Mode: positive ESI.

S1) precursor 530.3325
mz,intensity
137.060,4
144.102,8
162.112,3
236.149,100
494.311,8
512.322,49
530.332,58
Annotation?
Tentative composition C27H48NO9+. Estimated probability 0.57. Eluted at 423 s.
Annotated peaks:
  530.332 = C27H48NO9+ (precursor)
  512.322 = C27H46NO8+ (H2O lost)
  494.311 = C27H44NO7+ (2 H2O lost)
  236.149 = C10H22NO5+
  144.102 = C7H14NO2+
  137.060 = C8H9O2+

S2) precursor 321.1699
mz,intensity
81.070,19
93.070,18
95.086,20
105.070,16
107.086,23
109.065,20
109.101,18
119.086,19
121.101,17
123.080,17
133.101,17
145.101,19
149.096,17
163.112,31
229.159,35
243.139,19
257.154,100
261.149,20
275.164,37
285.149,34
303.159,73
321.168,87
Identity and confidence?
Composition C18H25O5+; not identified further. Estimated probability 1.00. Eluted at 417 s.
Annotated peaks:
  321.168 = C18H25O5+ (precursor)
  303.159 = C18H23O4+ (H2O lost)
  285.149 = C18H21O3+ (2 H2O lost)
  275.164 = C17H23O3+ (CH2O2 lost)
  261.149 = C16H21O3+ (C2H4O2 lost)
  257.154 = C17H21O2+ (CH2O2 + H2O lost)
  243.139 = C16H19O2+ (C2H6O3 lost)
  229.159 = C16H21O+ (C2H4O4 lost)
  163.112 = C11H15O+ (C7H10O4 lost)
  149.096 = C10H13O+ (C8H12O4 lost)
  145.101 = C11H13+ (C7H12O5 lost)
  133.101 = C10H13+ (C8H12O5 lost)
  123.080 = C8H11O+ (C10H14O4 lost)
  119.086 = C9H11+
  109.101 = C8H13+
  109.065 = C7H9O+
  107.086 = C8H11+
  105.070 = C8H9+
  95.086 = C7H11+
  93.070 = C7H9+
  81.070 = C6H9+

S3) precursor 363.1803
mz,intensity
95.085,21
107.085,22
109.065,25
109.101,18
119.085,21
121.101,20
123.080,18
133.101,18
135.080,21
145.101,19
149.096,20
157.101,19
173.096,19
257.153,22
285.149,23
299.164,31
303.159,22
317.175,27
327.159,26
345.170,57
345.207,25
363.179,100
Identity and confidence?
Likely formula C20H26O6 ([M+H]+, ion C20H27O6+). Estimated probability 0.72. Eluted at 436 s.
Annotated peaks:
  363.179 = C20H27O6+ (precursor)
  345.170 = C20H25O5+ (H2O lost)
  327.159 = C20H23O4+ (2 H2O lost)
  317.175 = C19H25O4+ (CH2O2 lost)
  303.159 = C18H23O4+ (C2H4O2 lost)
  299.164 = C19H23O3+ (CH2O2 + H2O lost)
  285.149 = C18H21O3+ (C2H6O3 lost)
  257.153 = C17H21O2+ (C3H6O4 lost)
  173.096 = C12H13O+ (C8H14O5 lost)
  157.101 = C12H13+
  149.096 = C10H13O+
  145.101 = C11H13+
  135.080 = C9H11O+
  133.101 = C10H13+
  123.080 = C8H11O+
  119.085 = C9H11+
  109.101 = C8H13+
  109.065 = C7H9O+
  107.085 = C8H11+
  95.085 = C7H11+

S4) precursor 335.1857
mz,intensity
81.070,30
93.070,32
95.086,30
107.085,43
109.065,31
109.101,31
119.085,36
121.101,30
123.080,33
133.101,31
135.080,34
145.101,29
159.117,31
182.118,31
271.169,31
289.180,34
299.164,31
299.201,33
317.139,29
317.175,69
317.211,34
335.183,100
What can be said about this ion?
Composition C19H27O5+; not identified further. Estimated probability 1.00. Eluted at 432 s.
Annotated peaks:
  335.183 = C19H27O5+ (precursor)
  317.175 = C19H25O4+ (H2O lost)
  299.164 = C19H23O3+ (2 H2O lost)
  289.180 = C18H25O3+ (CH2O2 lost)
  271.169 = C18H23O2+ (CH2O2 + H2O lost)
  159.117 = C12H15+ (C7H12O5 lost)
  145.101 = C11H13+ (C8H14O5 lost)
  135.080 = C9H11O+
  133.101 = C10H13+
  123.080 = C8H11O+
  119.085 = C9H11+
  109.101 = C8H13+
  109.065 = C7H9O+
  107.085 = C8H11+
  95.086 = C7H11+
  93.070 = C7H9+
  81.070 = C6H9+

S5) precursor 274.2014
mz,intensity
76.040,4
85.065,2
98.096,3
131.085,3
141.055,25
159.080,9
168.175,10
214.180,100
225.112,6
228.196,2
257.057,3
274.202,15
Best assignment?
Likely formula C14H27NO4 ([M+H]+, ion C14H28NO4+). Class: Carboxylic acids and derivatives. Estimated probability 0.99. Eluted at 433 s.
Chance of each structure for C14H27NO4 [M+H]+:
  19% CCCCCCCCCC(CC(=O)O)NCC(=O)O (in silico)
  81% something else
Annotated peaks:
  274.202 = C14H28NO4+ (precursor)
  214.180 = C12H24NO2+ (C2H4O2 lost)
  168.175 = C11H22N+ (C3H6O4 lost)
  141.055 = C7H9O3+ (C7H19NO lost)
  76.040 = C2H6NO2+ (C12H22O2 lost)

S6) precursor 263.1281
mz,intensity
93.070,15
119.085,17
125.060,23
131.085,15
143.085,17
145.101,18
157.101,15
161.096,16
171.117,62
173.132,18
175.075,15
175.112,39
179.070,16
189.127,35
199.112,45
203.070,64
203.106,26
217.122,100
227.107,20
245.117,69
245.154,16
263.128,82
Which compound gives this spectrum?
Composition C15H19O4+; not identified further. Class: Prenol lipids. Estimated probability 1.00. Eluted at 433 s.
Annotated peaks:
  263.128 = C15H19O4+ (precursor)
  245.117 = C15H17O3+ (H2O lost)
  227.107 = C15H15O2+ (2 H2O lost)
  217.122 = C14H17O2+ (CH2O2 lost)
  203.106 = C13H15O2+ (C2H4O2 lost)
  203.070 = C12H11O3+ (C3H8O lost)
  199.112 = C14H15O+ (CH2O2 + H2O lost)
  189.127 = C13H17O+ (C2H2O3 lost)
  179.070 = C10H11O3+ (C5H8O lost)
  175.112 = C12H15O+ (C3H4O3 lost)
  175.075 = C11H11O2+ (C4H8O2 lost)
  173.132 = C13H17+ (C2H2O4 lost)
  171.117 = C13H15+ (C2H4O4 lost)
  161.096 = C11H13O+ (C4H6O3 lost)
  157.101 = C12H13+ (C3H6O4 lost)
  145.101 = C11H13+ (C4H6O4 lost)
  143.085 = C11H11+ (C4H8O4 lost)
  131.085 = C10H11+ (C5H8O4 lost)
  125.060 = C7H9O2+ (C8H10O2 lost)
  119.085 = C9H11+ (C6H8O4 lost)
  93.070 = C7H9+ (C8H10O4 lost)

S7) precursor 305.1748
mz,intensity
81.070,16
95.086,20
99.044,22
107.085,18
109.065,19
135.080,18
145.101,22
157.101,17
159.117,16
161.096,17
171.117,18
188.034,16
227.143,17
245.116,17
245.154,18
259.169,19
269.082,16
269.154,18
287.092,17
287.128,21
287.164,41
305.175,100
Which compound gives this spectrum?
Composition C18H25O4+; not identified further. Estimated probability 0.99. Eluted at 432 s.
Annotated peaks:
  305.175 = C18H25O4+ (precursor)
  287.164 = C18H23O3+ (H2O lost)
  269.154 = C18H21O2+ (2 H2O lost)
  259.169 = C17H23O2+ (CH2O2 lost)
  245.154 = C16H21O2+ (C2H4O2 lost)
  227.143 = C16H19O+ (C2H6O3 lost)
  171.117 = C13H15+ (C5H10O4 lost)
  161.096 = C11H13O+ (C7H12O3 lost)
  159.117 = C12H15+ (C6H10O4 lost)
  157.101 = C12H13+ (C6H12O4 lost)
  145.101 = C11H13+ (C7H12O4 lost)
  135.080 = C9H11O+ (C9H14O3 lost)
  109.065 = C7H9O+ (C11H16O3 lost)
  107.085 = C8H11+ (C10H14O4 lost)
  99.044 = C5H7O2+
  95.086 = C7H11+
  81.070 = C6H9+

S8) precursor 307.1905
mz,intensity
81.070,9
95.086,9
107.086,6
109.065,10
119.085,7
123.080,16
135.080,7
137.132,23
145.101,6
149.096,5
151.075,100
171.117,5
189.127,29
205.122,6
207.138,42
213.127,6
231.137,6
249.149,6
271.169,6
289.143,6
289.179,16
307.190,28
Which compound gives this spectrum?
Composition C18H27O4+; not identified further. Estimated probability 1.00. Eluted at 427 s.
Annotated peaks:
  307.190 = C18H27O4+ (precursor)
  289.179 = C18H25O3+ (H2O lost)
  271.169 = C18H23O2+ (2 H2O lost)
  249.149 = C15H21O3+ (C3H6O lost)
  231.137 = C15H19O2+ (C3H8O2 lost)
  213.127 = C15H17O+ (C3H10O3 lost)
  207.138 = C13H19O2+ (C5H8O2 lost)
  205.122 = C13H17O2+ (C5H10O2 lost)
  189.127 = C13H17O+ (C5H10O3 lost)
  171.117 = C13H15+ (C5H12O4 lost)
  151.075 = C9H11O2+ (C9H16O2 lost)
  149.096 = C10H13O+ (C8H14O3 lost)
  145.101 = C11H13+ (C7H14O4 lost)
  137.132 = C10H17+ (C8H10O4 lost)
  135.080 = C9H11O+ (C9H16O3 lost)
  123.080 = C8H11O+ (C10H16O3 lost)
  119.085 = C9H11+ (C9H16O4 lost)
  109.065 = C7H9O+ (C11H18O3 lost)
  107.086 = C8H11+
  95.086 = C7H11+
  81.070 = C6H9+

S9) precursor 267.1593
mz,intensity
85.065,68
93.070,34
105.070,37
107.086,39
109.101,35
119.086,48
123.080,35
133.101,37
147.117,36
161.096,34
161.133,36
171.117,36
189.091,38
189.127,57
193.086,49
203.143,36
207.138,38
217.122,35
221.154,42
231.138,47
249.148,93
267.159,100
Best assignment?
Composition C15H23O4+; not identified further. Estimated probability 1.00. Eluted at 429 s.
Annotated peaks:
  267.159 = C15H23O4+ (precursor)
  249.148 = C15H21O3+ (H2O lost)
  231.138 = C15H19O2+ (2 H2O lost)
  221.154 = C14H21O2+ (CH2O2 lost)
  217.122 = C14H17O2+ (CH6O2 lost)
  207.138 = C13H19O2+ (C2H4O2 lost)
  203.143 = C14H19O+ (CH2O2 + H2O lost)
  193.086 = C11H13O3+ (C4H10O lost)
  189.127 = C13H17O+ (C2H6O3 lost)
  189.091 = C12H13O2+ (C3H10O2 lost)
  171.117 = C13H15+ (C2H8O4 lost)
  161.133 = C12H17+ (C3H6O4 lost)
  161.096 = C11H13O+ (C4H10O3 lost)
  147.117 = C11H15+ (C4H8O4 lost)
  133.101 = C10H13+ (C5H10O4 lost)
  123.080 = C8H11O+ (C7H12O3 lost)
  119.086 = C9H11+ (C6H12O4 lost)
  109.101 = C8H13+ (C7H10O4 lost)
  107.086 = C8H11+ (C7H12O4 lost)
  105.070 = C8H9+ (C7H14O4 lost)
  93.070 = C7H9+ (C8H14O4 lost)
  85.065 = C5H9O+ (C10H14O3 lost)

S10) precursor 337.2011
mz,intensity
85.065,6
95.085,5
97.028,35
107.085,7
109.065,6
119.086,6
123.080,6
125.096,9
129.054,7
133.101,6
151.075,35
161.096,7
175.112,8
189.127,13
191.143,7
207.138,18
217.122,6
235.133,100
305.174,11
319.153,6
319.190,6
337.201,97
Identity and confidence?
Composition C19H29O5+; not identified further. Estimated probability 1.00. Eluted at 428 s.
Annotated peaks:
  337.201 = C19H29O5+ (precursor)
  319.190 = C19H27O4+ (H2O lost)
  305.174 = C18H25O4+ (CH4O lost)
  235.133 = C14H19O3+ (C5H10O2 lost)
  217.122 = C14H17O2+ (C5H12O3 lost)
  207.138 = C13H19O2+ (C6H10O3 lost)
  191.143 = C13H19O+ (C6H10O4 lost)
  189.127 = C13H17O+ (C6H12O4 lost)
  175.112 = C12H15O+ (C7H14O4 lost)
  161.096 = C11H13O+ (C8H16O4 lost)
  151.075 = C9H11O2+ (C10H18O3 lost)
  133.101 = C10H13+
  129.054 = C6H9O3+
  125.096 = C8H13O+
  123.080 = C8H11O+
  119.086 = C9H11+
  109.065 = C7H9O+
  107.085 = C8H11+
  97.028 = C5H5O2+
  95.085 = C7H11+
  85.065 = C5H9O+

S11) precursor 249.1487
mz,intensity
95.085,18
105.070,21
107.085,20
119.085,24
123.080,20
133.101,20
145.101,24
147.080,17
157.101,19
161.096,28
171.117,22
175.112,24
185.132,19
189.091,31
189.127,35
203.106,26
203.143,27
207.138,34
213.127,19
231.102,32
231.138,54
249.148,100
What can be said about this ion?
Composition C15H21O3+; not identified further. Estimated probability 1.00. Eluted at 431 s.
Annotated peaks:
  249.148 = C15H21O3+ (precursor)
  231.138 = C15H19O2+ (H2O lost)
  213.127 = C15H17O+ (2 H2O lost)
  207.138 = C13H19O2+ (C2H2O lost)
  203.143 = C14H19O+ (CH2O2 lost)
  203.106 = C13H15O2+ (C2H6O lost)
  189.127 = C13H17O+ (C2H4O2 lost)
  189.091 = C12H13O2+ (C3H8O lost)
  185.132 = C14H17+ (CH2O2 + H2O lost)
  175.112 = C12H15O+ (C3H6O2 lost)
  171.117 = C13H15+ (C2H6O3 lost)
  161.096 = C11H13O+ (C4H8O2 lost)
  157.101 = C12H13+ (C3H8O3 lost)
  147.080 = C10H11O+ (C5H10O2 lost)
  145.101 = C11H13+ (C4H8O3 lost)
  133.101 = C10H13+ (C5H8O3 lost)
  123.080 = C8H11O+ (C7H10O2 lost)
  119.085 = C9H11+ (C6H10O3 lost)
  107.085 = C8H11+ (C7H10O3 lost)
  105.070 = C8H9+ (C7H12O3 lost)
  95.085 = C7H11+ (C8H10O3 lost)

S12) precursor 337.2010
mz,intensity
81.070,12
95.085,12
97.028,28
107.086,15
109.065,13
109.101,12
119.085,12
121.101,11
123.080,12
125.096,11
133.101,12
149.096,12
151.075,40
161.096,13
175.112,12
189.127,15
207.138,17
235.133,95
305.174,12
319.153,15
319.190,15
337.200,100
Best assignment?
Composition C19H29O5+; not identified further. Estimated probability 1.00. Eluted at 434 s.
Annotated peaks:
  337.200 = C19H29O5+ (precursor)
  319.190 = C19H27O4+ (H2O lost)
  305.174 = C18H25O4+ (CH4O lost)
  235.133 = C14H19O3+ (C5H10O2 lost)
  207.138 = C13H19O2+ (C6H10O3 lost)
  189.127 = C13H17O+ (C6H12O4 lost)
  175.112 = C12H15O+ (C7H14O4 lost)
  161.096 = C11H13O+ (C8H16O4 lost)
  151.075 = C9H11O2+ (C10H18O3 lost)
  149.096 = C10H13O+ (C9H16O4 lost)
  133.101 = C10H13+
  125.096 = C8H13O+
  123.080 = C8H11O+
  119.085 = C9H11+
  109.101 = C8H13+
  109.065 = C7H9O+
  107.086 = C8H11+
  97.028 = C5H5O2+
  95.085 = C7H11+
  81.070 = C6H9+

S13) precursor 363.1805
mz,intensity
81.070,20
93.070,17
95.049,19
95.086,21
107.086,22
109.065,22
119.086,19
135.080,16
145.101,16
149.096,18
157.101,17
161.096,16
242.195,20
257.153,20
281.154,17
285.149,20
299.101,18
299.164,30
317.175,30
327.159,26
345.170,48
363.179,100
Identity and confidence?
Composition C20H27O6+; not identified further. Estimated probability 1.00. Eluted at 418 s.
Annotated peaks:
  363.179 = C20H27O6+ (precursor)
  345.170 = C20H25O5+ (H2O lost)
  327.159 = C20H23O4+ (2 H2O lost)
  317.175 = C19H25O4+ (CH2O2 lost)
  299.164 = C19H23O3+ (CH2O2 + H2O lost)
  285.149 = C18H21O3+ (C2H6O3 lost)
  281.154 = C19H21O2+ (CH6O4 lost)
  257.153 = C17H21O2+ (C3H6O4 lost)
  161.096 = C11H13O+
  157.101 = C12H13+
  149.096 = C10H13O+
  145.101 = C11H13+
  135.080 = C9H11O+
  119.086 = C9H11+
  109.065 = C7H9O+
  107.086 = C8H11+
  95.086 = C7H11+
  95.049 = C6H7O+
  93.070 = C7H9+
  81.070 = C6H9+

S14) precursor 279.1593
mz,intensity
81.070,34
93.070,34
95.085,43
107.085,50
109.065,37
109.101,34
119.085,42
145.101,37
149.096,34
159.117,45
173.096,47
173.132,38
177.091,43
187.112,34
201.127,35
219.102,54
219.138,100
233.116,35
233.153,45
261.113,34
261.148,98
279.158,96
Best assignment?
Composition C16H23O4+; not identified further. Estimated probability 1.00. Eluted at 430 s.
Annotated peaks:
  279.158 = C16H23O4+ (precursor)
  261.148 = C16H21O3+ (H2O lost)
  233.153 = C15H21O2+ (CH2O2 lost)
  233.116 = C14H17O3+ (C2H6O lost)
  219.138 = C14H19O2+ (C2H4O2 lost)
  219.102 = C13H15O3+ (C3H8O lost)
  201.127 = C14H17O+ (C2H6O3 lost)
  187.112 = C13H15O+ (C3H8O3 lost)
  177.091 = C11H13O2+ (C5H10O2 lost)
  173.132 = C13H17+ (C3H6O4 lost)
  173.096 = C12H13O+ (C4H10O3 lost)
  159.117 = C12H15+ (C4H8O4 lost)
  149.096 = C10H13O+ (C6H10O3 lost)
  145.101 = C11H13+ (C5H10O4 lost)
  119.085 = C9H11+ (C7H12O4 lost)
  109.101 = C8H13+ (C8H10O4 lost)
  109.065 = C7H9O+ (C9H14O3 lost)
  107.085 = C8H11+ (C8H12O4 lost)
  95.085 = C7H11+ (C9H12O4 lost)
  93.070 = C7H9+ (C9H14O4 lost)
  81.070 = C6H9+ (C10H14O4 lost)

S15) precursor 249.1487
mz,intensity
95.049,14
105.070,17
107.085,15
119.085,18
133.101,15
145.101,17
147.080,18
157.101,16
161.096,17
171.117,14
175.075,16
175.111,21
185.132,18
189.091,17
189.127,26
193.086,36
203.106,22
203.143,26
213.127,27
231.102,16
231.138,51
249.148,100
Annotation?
Composition C15H21O3+; not identified further. Estimated probability 1.00. Eluted at 424 s.
Annotated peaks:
  249.148 = C15H21O3+ (precursor)
  231.138 = C15H19O2+ (H2O lost)
  213.127 = C15H17O+ (2 H2O lost)
  203.143 = C14H19O+ (CH2O2 lost)
  203.106 = C13H15O2+ (C2H6O lost)
  193.086 = C11H13O3+ (C4H8 lost)
  189.127 = C13H17O+ (C2H4O2 lost)
  189.091 = C12H13O2+ (C3H8O lost)
  185.132 = C14H17+ (CH2O2 + H2O lost)
  175.111 = C12H15O+ (C3H6O2 lost)
  175.075 = C11H11O2+ (C4H10O lost)
  171.117 = C13H15+ (C2H6O3 lost)
  161.096 = C11H13O+ (C4H8O2 lost)
  157.101 = C12H13+ (C3H8O3 lost)
  147.080 = C10H11O+ (C5H10O2 lost)
  145.101 = C11H13+ (C4H8O3 lost)
  133.101 = C10H13+ (C5H8O3 lost)
  119.085 = C9H11+ (C6H10O3 lost)
  107.085 = C8H11+ (C7H10O3 lost)
  105.070 = C8H9+ (C7H12O3 lost)
  95.049 = C6H7O+ (C9H14O2 lost)

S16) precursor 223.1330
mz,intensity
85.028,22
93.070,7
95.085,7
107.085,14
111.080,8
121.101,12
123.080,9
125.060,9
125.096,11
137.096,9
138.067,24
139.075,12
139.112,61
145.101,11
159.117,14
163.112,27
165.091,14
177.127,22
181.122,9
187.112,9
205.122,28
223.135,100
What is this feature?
Composition C13H19O3+; not identified further. Estimated probability 1.00. Eluted at 422 s.
Annotated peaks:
  223.135 = C13H19O3+ (precursor)
  205.122 = C13H17O2+ (H2O lost)
  187.112 = C13H15O+ (2 H2O lost)
  181.122 = C11H17O2+ (C2H2O lost)
  177.127 = C12H17O+ (CH2O2 lost)
  165.091 = C10H13O2+ (C3H6O lost)
  163.112 = C11H15O+ (C2H4O2 lost)
  159.117 = C12H15+ (CH2O2 + H2O lost)
  145.101 = C11H13+ (C2H6O3 lost)
  139.112 = C9H15O+ (C4H4O2 lost)
  139.075 = C8H11O2+ (C5H8O lost)
  138.067 = C8H10O2+•
  137.096 = C9H13O+ (C4H6O2 lost)
  125.096 = C8H13O+ (C5H6O2 lost)
  125.060 = C7H9O2+ (C6H10O lost)
  123.080 = C8H11O+ (C5H8O2 lost)
  111.080 = C7H11O+ (C6H8O2 lost)
  107.085 = C8H11+ (C5H8O3 lost)
  95.085 = C7H11+ (C6H8O3 lost)
  93.070 = C7H9+ (C6H10O3 lost)
  85.028 = C4H5O2+ (C9H14O lost)

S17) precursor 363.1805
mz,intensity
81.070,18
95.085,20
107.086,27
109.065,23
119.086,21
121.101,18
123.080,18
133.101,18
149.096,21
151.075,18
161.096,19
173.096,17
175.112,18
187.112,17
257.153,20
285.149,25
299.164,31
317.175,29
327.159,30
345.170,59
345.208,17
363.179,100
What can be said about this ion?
Composition C20H27O6+; not identified further. Estimated probability 1.00. Eluted at 424 s.
Annotated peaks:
  363.179 = C20H27O6+ (precursor)
  345.170 = C20H25O5+ (H2O lost)
  327.159 = C20H23O4+ (2 H2O lost)
  317.175 = C19H25O4+ (CH2O2 lost)
  299.164 = C19H23O3+ (CH2O2 + H2O lost)
  285.149 = C18H21O3+ (C2H6O3 lost)
  257.153 = C17H21O2+ (C3H6O4 lost)
  187.112 = C13H15O+ (C7H12O5 lost)
  175.112 = C12H15O+ (C8H12O5 lost)
  173.096 = C12H13O+ (C8H14O5 lost)
  161.096 = C11H13O+
  151.075 = C9H11O2+
  149.096 = C10H13O+
  133.101 = C10H13+
  123.080 = C8H11O+
  119.086 = C9H11+
  109.065 = C7H9O+
  107.086 = C8H11+
  95.085 = C7H11+
  81.070 = C6H9+

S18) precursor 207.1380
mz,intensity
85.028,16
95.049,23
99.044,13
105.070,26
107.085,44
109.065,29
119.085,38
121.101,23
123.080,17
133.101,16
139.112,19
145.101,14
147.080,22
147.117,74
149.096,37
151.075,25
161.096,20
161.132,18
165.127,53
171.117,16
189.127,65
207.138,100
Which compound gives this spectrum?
Composition C13H19O2+; not identified further. Estimated probability 1.00. Eluted at 435 s.
Annotated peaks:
  207.138 = C13H19O2+ (precursor)
  189.127 = C13H17O+ (H2O lost)
  171.117 = C13H15+ (2 H2O lost)
  165.127 = C11H17O+ (C2H2O lost)
  161.132 = C12H17+ (CH2O2 lost)
  161.096 = C11H13O+ (C2H6O lost)
  151.075 = C9H11O2+ (C4H8 lost)
  149.096 = C10H13O+ (C3H6O lost)
  147.117 = C11H15+ (C2H4O2 lost)
  147.080 = C10H11O+ (C3H8O lost)
  145.101 = C11H13+ (C2H6O2 lost)
  139.112 = C9H15O+ (C4H4O lost)
  133.101 = C10H13+ (C3H6O2 lost)
  123.080 = C8H11O+ (C5H8O lost)
  119.085 = C9H11+ (C4H8O2 lost)
  109.065 = C7H9O+ (C6H10O lost)
  107.085 = C8H11+ (C5H8O2 lost)
  105.070 = C8H9+ (C5H10O2 lost)
  99.044 = C5H7O2+ (C8H12 lost)
  95.049 = C6H7O+ (C7H12O lost)
  85.028 = C4H5O2+ (C9H14 lost)

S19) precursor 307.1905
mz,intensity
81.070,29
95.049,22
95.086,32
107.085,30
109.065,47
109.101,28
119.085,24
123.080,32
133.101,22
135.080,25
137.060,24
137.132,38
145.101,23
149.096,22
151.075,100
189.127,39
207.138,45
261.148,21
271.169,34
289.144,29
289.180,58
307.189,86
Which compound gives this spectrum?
Composition C18H27O4+; not identified further. Estimated probability 1.00. Eluted at 433 s.
Annotated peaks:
  307.189 = C18H27O4+ (precursor)
  289.180 = C18H25O3+ (H2O lost)
  271.169 = C18H23O2+ (2 H2O lost)
  261.148 = C16H21O3+ (C2H6O lost)
  207.138 = C13H19O2+ (C5H8O2 lost)
  189.127 = C13H17O+ (C5H10O3 lost)
  151.075 = C9H11O2+ (C9H16O2 lost)
  149.096 = C10H13O+ (C8H14O3 lost)
  145.101 = C11H13+ (C7H14O4 lost)
  137.132 = C10H17+ (C8H10O4 lost)
  137.060 = C8H9O2+ (C10H18O2 lost)
  135.080 = C9H11O+ (C9H16O3 lost)
  133.101 = C10H13+ (C8H14O4 lost)
  123.080 = C8H11O+ (C10H16O3 lost)
  119.085 = C9H11+ (C9H16O4 lost)
  109.101 = C8H13+ (C10H14O4 lost)
  109.065 = C7H9O+ (C11H18O3 lost)
  107.085 = C8H11+
  95.086 = C7H11+
  95.049 = C6H7O+
  81.070 = C6H9+

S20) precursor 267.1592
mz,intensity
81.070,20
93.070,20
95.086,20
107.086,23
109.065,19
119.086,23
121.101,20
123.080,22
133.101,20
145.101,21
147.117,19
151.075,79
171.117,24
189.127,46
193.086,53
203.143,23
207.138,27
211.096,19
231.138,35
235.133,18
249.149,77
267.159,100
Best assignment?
Level 3: related to the [M+H]+ ion of parthenolide, C=C1C(=O)OC2C1CCC(C)=CCCC1(C)OC21, with +H2O (+18.0106 Da). That gives C15H23O4+. Treat the relationship as a lead only. Eluted at 415 s.
Annotated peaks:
  267.159 = C15H23O4+ (precursor)
  249.149 = C15H21O3+ (H2O lost)
  231.138 = C15H19O2+ (2 H2O lost)
  207.138 = C13H19O2+ (C2H4O2 lost)
  203.143 = C14H19O+ (CH2O2 + H2O lost)
  193.086 = C11H13O3+ (C4H10O lost)
  189.127 = C13H17O+ (C2H6O3 lost)
  171.117 = C13H15+ (C2H8O4 lost)
  151.075 = C9H11O2+ (C6H12O2 lost)
  147.117 = C11H15+ (C4H8O4 lost)
  145.101 = C11H13+ (C4H10O4 lost)
  133.101 = C10H13+ (C5H10O4 lost)
  123.080 = C8H11O+ (C7H12O3 lost)
  119.086 = C9H11+ (C6H12O4 lost)
  109.065 = C7H9O+ (C8H14O3 lost)
  107.086 = C8H11+ (C7H12O4 lost)
  95.086 = C7H11+ (C8H12O4 lost)
  93.070 = C7H9+ (C8H14O4 lost)
  81.070 = C6H9+ (C9H14O4 lost)

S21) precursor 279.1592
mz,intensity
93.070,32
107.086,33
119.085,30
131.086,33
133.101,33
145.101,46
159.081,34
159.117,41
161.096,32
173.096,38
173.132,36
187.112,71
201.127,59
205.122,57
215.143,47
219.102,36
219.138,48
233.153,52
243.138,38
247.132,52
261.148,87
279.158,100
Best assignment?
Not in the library, but it fragments like parthenolide (C=C1C(=O)OC2C1CCC(C)=CCCC1(C)OC21) offset by +30.0106 = +CH2O. So [M+H]+ of C16H22O4. The scaffold is a hypothesis. Eluted at 419 s.
Annotated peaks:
  279.158 = C16H23O4+ (precursor)
  261.148 = C16H21O3+ (H2O lost)
  243.138 = C16H19O2+ (2 H2O lost)
  233.153 = C15H21O2+ (CH2O2 lost)
  219.138 = C14H19O2+ (C2H4O2 lost)
  219.102 = C13H15O3+ (C3H8O lost)
  215.143 = C15H19O+ (CH2O2 + H2O lost)
  205.122 = C13H17O2+ (C3H6O2 lost)
  201.127 = C14H17O+ (C2H6O3 lost)
  187.112 = C13H15O+ (C3H8O3 lost)
  173.096 = C12H13O+ (C4H10O3 lost)
  161.096 = C11H13O+ (C5H10O3 lost)
  159.117 = C12H15+ (C4H8O4 lost)
  159.081 = C11H11O+ (C5H12O3 lost)
  145.101 = C11H13+ (C5H10O4 lost)
  133.101 = C10H13+ (C6H10O4 lost)
  131.086 = C10H11+ (C6H12O4 lost)
  119.085 = C9H11+ (C7H12O4 lost)
  107.086 = C8H11+ (C8H12O4 lost)
  93.070 = C7H9+ (C9H14O4 lost)

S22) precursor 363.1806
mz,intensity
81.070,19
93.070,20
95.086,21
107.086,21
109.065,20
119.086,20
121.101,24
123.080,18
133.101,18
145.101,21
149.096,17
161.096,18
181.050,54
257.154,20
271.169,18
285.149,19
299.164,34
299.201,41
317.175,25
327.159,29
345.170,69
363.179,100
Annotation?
Likely formula C20H26O6 ([M+H]+, ion C20H27O6+). Estimated probability 0.72. Eluted at 412 s.
Annotated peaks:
  363.179 = C20H27O6+ (precursor)
  345.170 = C20H25O5+ (H2O lost)
  327.159 = C20H23O4+ (2 H2O lost)
  317.175 = C19H25O4+ (CH2O2 lost)
  299.164 = C19H23O3+ (CH2O2 + H2O lost)
  285.149 = C18H21O3+ (C2H6O3 lost)
  271.169 = C18H23O2+ (C2H4O4 lost)
  257.154 = C17H21O2+ (C3H6O4 lost)
  181.050 = C9H9O4+ (C11H18O2 lost)
  161.096 = C11H13O+
  149.096 = C10H13O+
  145.101 = C11H13+
  133.101 = C10H13+
  123.080 = C8H11O+
  119.086 = C9H11+
  109.065 = C7H9O+
  107.086 = C8H11+
  95.086 = C7H11+
  93.070 = C7H9+
  81.070 = C6H9+

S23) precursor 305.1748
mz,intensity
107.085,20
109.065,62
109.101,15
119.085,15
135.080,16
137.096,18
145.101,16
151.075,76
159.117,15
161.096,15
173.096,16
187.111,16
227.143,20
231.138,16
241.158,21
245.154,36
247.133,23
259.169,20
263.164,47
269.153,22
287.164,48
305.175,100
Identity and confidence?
Composition C18H25O4+; not identified further. Estimated probability 1.00. Eluted at 438 s.
Annotated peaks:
  305.175 = C18H25O4+ (precursor)
  287.164 = C18H23O3+ (H2O lost)
  269.153 = C18H21O2+ (2 H2O lost)
  263.164 = C16H23O3+ (C2H2O lost)
  259.169 = C17H23O2+ (CH2O2 lost)
  247.133 = C15H19O3+ (C3H6O lost)
  245.154 = C16H21O2+ (C2H4O2 lost)
  241.158 = C17H21O+ (CH2O2 + H2O lost)
  231.138 = C15H19O2+ (C3H6O2 lost)
  227.143 = C16H19O+ (C2H6O3 lost)
  187.111 = C13H15O+ (C5H10O3 lost)
  173.096 = C12H13O+ (C6H12O3 lost)
  161.096 = C11H13O+ (C7H12O3 lost)
  159.117 = C12H15+ (C6H10O4 lost)
  151.075 = C9H11O2+ (C9H14O2 lost)
  145.101 = C11H13+ (C7H12O4 lost)
  137.096 = C9H13O+ (C9H12O3 lost)
  135.080 = C9H11O+ (C9H14O3 lost)
  119.085 = C9H11+ (C9H14O4 lost)
  109.101 = C8H13+ (C10H12O4 lost)
  109.065 = C7H9O+ (C11H16O3 lost)
  107.085 = C8H11+ (C10H14O4 lost)

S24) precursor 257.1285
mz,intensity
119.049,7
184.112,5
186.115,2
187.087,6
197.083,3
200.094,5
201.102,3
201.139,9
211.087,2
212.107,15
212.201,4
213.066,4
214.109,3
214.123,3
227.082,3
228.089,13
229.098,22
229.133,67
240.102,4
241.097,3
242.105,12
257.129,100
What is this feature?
Composition C15H17N2O2+; not identified further. Estimated probability 1.00. Eluted at 437 s.
Annotated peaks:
  257.129 = C15H17N2O2+ (precursor)
  242.105 = C14H14N2O2+•
  241.097 = C14H13N2O2+ (CH4 lost)
  240.102 = C15H14NO2+ (NH3 lost)
  229.133 = C14H17N2O+ (CO lost)
  228.089 = C13H12N2O2+•
  227.082 = C13H11N2O2+ (C2H6 lost)
  214.123 = C14H16NO+ (HNCO lost)
  213.066 = C12H9N2O2+ (C3H8 lost)
  212.107 = C14H14NO+ (CH3NO lost)
  201.139 = C13H17N2+ (C2O2 lost)
  187.087 = C11H11N2O+ (C4H6O lost)
  184.112 = C13H14N+ (C2H3NO2 lost)
  119.049 = C8H7O+ (C7H10N2O lost)

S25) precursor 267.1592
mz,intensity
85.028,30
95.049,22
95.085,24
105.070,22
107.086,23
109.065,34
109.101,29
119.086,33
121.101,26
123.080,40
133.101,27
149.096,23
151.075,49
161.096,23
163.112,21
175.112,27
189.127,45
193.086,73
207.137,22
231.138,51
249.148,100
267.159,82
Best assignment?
Composition C15H23O4+; not identified further. Estimated probability 1.00. Eluted at 423 s.
Annotated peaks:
  267.159 = C15H23O4+ (precursor)
  249.148 = C15H21O3+ (H2O lost)
  231.138 = C15H19O2+ (2 H2O lost)
  207.137 = C13H19O2+ (C2H4O2 lost)
  193.086 = C11H13O3+ (C4H10O lost)
  189.127 = C13H17O+ (C2H6O3 lost)
  175.112 = C12H15O+ (C3H8O3 lost)
  163.112 = C11H15O+ (C4H8O3 lost)
  161.096 = C11H13O+ (C4H10O3 lost)
  151.075 = C9H11O2+ (C6H12O2 lost)
  149.096 = C10H13O+ (C5H10O3 lost)
  133.101 = C10H13+ (C5H10O4 lost)
  123.080 = C8H11O+ (C7H12O3 lost)
  119.086 = C9H11+ (C6H12O4 lost)
  109.101 = C8H13+ (C7H10O4 lost)
  109.065 = C7H9O+ (C8H14O3 lost)
  107.086 = C8H11+ (C7H12O4 lost)
  105.070 = C8H9+ (C7H14O4 lost)
  95.085 = C7H11+ (C8H12O4 lost)
  95.049 = C6H7O+ (C9H16O3 lost)
  85.028 = C4H5O2+ (C11H18O2 lost)

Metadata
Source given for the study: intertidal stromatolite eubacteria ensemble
Instrument: Q Exactive
Extract: methanol (100%)
Setting: stromatolite barrage pool
Material: pool water (dissolved organic matter)
Method: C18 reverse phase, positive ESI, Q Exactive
Site: S2
Project: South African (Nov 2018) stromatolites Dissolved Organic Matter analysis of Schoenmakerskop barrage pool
